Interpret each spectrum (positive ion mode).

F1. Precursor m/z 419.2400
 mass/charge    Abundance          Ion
     59.0858            6     C4H11+
     60.9438            6
     81.0703           11      C6H9+
     95.0855           14     C7H11+
    123.1164            7     C9H15+
    134.9909            7
    197.0809          100  C10H13O4+
    350.8948            9
Annotation: Composition C24H35O6+; not identified further. Likely class: Prenol lipids. Confidence 0.98. tR 6.5 min.

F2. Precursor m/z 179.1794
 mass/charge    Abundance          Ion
     67.0546           59      C5H7+
     79.0544           10      C6H7+
     81.0700          100 C6H9+ loss of C7H14
     83.0856           10 C6H11+ loss of C7H12
     91.0544            9
     93.0698            9 C7H9+ loss of C6H14
     95.0855           59 C7H11+ loss of C6H12
    109.1010           28 C8H13+ loss of C5H10
    119.0492            9
    119.0857            9
    123.1168           13 C9H15+ loss of C4H8
    155.9745           16
    156.9694           24
    161.1328           14
Annotation: Composition C13H23+; not identified further. Confidence 1.00. tR 7.3 min.

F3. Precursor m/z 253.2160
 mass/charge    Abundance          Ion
     55.0547            9      C4H7+
     57.0704          100      C4H9+
     67.0546           24      C5H7+
     69.0703           20      C5H9+
     71.0857           10     C5H11+
     81.0702           36      C6H9+
     83.0857           22     C6H11+
     93.0700           21      C7H9+
     95.0854           46     C7H11+
     97.1013           20     C7H13+
    109.1013           42     C8H13+
    111.0805            8    C7H11O+
    123.1173           14     C9H15+
    127.1121           39    C8H15O+
Annotation: Composition C16H29O2+; not identified further. Likely class: Fatty Acyls. Confidence 1.00. tR 7.3 min.

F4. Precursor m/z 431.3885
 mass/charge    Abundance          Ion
     57.0702            5      C4H9+
     67.0546            4      C5H7+
     69.0702           14      C5H9+
     81.0702            3
     83.0858           13     C6H11+
     85.1011            5     C6H13+
     95.0855            3
     97.1013            5     C7H13+
    111.1168            5     C8H15+
    113.0000           29
    151.0758            5   C9H11O2+
    165.0911          100  C10H13O2+
    166.0947            4
    169.0263           58
Annotation: Composition C29H51O2+; not identified further. Likely class: Prenol lipids. Confidence 1.00. tR 7.4 min.
Ranked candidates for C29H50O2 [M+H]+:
alpha-Tocopherol, Cc1c(C)c2c(c(C)c1O)CCC(C)(CCCC(C)CCCC(C)CCCC(C)C)O2, p=0.08
CCc1c(O)cc(C)c2c1CCC(C)(CCCC(C)CCCC(C)CCCC(C)C)O2, p=0.04
CC1=C(C)C(=O)C(CCC(C)(C)CCCC(C)CCCC(C)CCCC(C)C)=CC1=O (in silico), p=0.03
none of these, p=0.85

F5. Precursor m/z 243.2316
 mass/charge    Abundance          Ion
     57.0703           63      C4H9+
     69.0702           25      C5H9+
     71.0857           43     C5H11+
     83.0858           10     C6H11+
     85.1014           12     C6H13+
     95.0856            8     C7H11+
     97.0646            8     C6H9O+
     97.1017            9     C7H13+
    103.0754           56   C5H11O2+
    117.0910           38   C6H13O2+
    184.8891           23
    233.8996           10
    238.8781            8
    243.2315          100 C15H31O2+ (precursor)
Annotation: Likely formula C15H30O2 ([M+H]+, ion C15H31O2+). Confidence 0.99. tR 8.5 min.
Ranked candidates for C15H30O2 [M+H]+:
Methyl tetradecanoate, CCCCCCCCCCCCCC(=O)OC, p=0.10
none of these, p=0.90

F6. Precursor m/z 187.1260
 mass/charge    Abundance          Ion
     83.0858           17     C6H11+
     88.0216          100 C3H6NS+ loss of C6H13N
    173.0431            4
    187.1264           37 C9H19N2S+ (precursor)
Annotation: Likely formula C9H18N2S ([M+H]+, ion C9H19N2S+). Confidence 0.91. tR 9.2 min.
Ranked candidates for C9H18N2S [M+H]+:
3-cyclohexyl-1,1-dimethylthiourea, CN(C)C(=S)NC1CCCCC1, p=0.23
3-butyl-2,3,6,7-tetrahydro-1,4-thiazepin-5-amine, CCCCC1CSCCC(N)=N1, p=0.03
none of these, p=0.74

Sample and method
Organism: Mus musculus
Mass spectrometer: Q Exactive
Preparation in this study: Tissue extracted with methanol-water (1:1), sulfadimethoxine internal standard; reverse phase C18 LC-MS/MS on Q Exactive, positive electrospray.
Run details: material: jejunum; method: reverse phase C18, positive ESI, Q Exactive; extract: methanol-water (1:1)
Data set: ABX 3D Mouse Plates 1-16
Keywords: 3DMouse
